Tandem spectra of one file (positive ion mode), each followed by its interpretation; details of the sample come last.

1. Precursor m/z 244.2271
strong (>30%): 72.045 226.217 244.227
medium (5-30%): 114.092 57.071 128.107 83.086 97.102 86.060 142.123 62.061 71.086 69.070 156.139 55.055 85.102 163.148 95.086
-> Ion C14H30NO2+, likely [M+H]+ of C14H29NO2; structure open. tR 7.5 min.
Structure candidates for C14H29NO2 [M+H]+, most likely first: 12-hydroxy-N,N-dimethyldodecanamide, CN(C)C(=O)CCCCCCCCCCCO 21%; not listed 79%
Peaks: m/z 55.055 C4H7+; m/z 57.071 C4H9+; m/z 62.061 C2H8NO+; m/z 69.070 C5H9+; m/z 71.086 C5H11+; m/z 72.045 C3H6NO+; m/z 83.086 C6H11+; m/z 85.102 C6H13+; m/z 86.060 C4H8NO+; m/z 95.086 C7H11+; m/z 97.102 C7H13+; m/z 114.092 C6H12NO+; m/z 128.107 C7H14NO+; m/z 142.123 C8H16NO+; m/z 156.139 C9H18NO+ loss of C5H12O; m/z 163.148 C12H19+ loss of C2H11NO2; m/z 226.217 C14H28NO+ loss of H2O; m/z 244.227 C14H30NO2+ precursor

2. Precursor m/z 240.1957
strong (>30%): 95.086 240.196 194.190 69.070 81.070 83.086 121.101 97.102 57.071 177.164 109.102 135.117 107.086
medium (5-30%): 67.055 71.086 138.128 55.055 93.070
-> The ion is C14H26NO2+. tR 7.5 min.
Structure candidates, most likely first: 14-amino-14-oxotetradecanoic acid, NC(=O)CCCCCCCCCCCCC(=O)O as [M+H-H2O]+ (in silico) 11%; azacyclopentadecane-2,15-dione, O=C1CCCCCCCCCCCCC(=O)N1 as [M+H]+ 9%; 13-cyanotridecanoic acid, N#CCCCCCCCCCCCCC(=O)O as [M+H]+ 5%; not listed 75%
Peaks: m/z 55.055 C4H7+; m/z 57.071 C4H9+; m/z 67.055 C5H7+; m/z 69.070 C5H9+; m/z 71.086 C5H11+; m/z 81.070 C6H9+; m/z 83.086 C6H11+; m/z 93.070 C7H9+; m/z 95.086 C7H11+; m/z 97.102 C7H13+; m/z 107.086 C8H11+; m/z 109.102 C8H13+; m/z 121.101 C9H13+; m/z 135.117 C10H15+; m/z 138.128 C9H16N+; m/z 177.164 C13H21+ loss of CH5NO2; m/z 194.190 C13H24N+ loss of CH2O2; m/z 240.196 C14H26NO2+ precursor

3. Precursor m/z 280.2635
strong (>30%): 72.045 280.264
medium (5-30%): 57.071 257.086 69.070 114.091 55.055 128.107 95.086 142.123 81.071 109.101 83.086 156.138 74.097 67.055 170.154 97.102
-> The ion is C18H34NO+. tR 7.5 min.
Peaks: m/z 55.055 C4H7+; m/z 57.071 C4H9+; m/z 67.055 C5H7+; m/z 69.070 C5H9+; m/z 72.045 C3H6NO+; m/z 74.097 C4H12N+; m/z 81.071 C6H9+; m/z 83.086 C6H11+; m/z 95.086 C7H11+; m/z 97.102 C7H13+; m/z 109.101 C8H13+; m/z 114.091 C6H12NO+; m/z 128.107 C7H14NO+; m/z 142.123 C8H16NO+; m/z 156.138 C9H18NO+; m/z 170.154 C10H20NO+; m/z 280.264 C18H34NO+ precursor

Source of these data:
Instrument: Q Exactive HF
Preparation in this study: Culture supernatant extracted by solid phase extraction (PPL); untargeted LC-MS/MS on Q Exactive HF.
Study design: Exo-metabolomics of culture supernatant from iron oxidizing bacteria, compared with medium blanks. Supernatants were solid phase extracted and analysed by untargeted LC-MS/MS.
Extract: solid phase extraction (PPL)
Run type: medium control
Project: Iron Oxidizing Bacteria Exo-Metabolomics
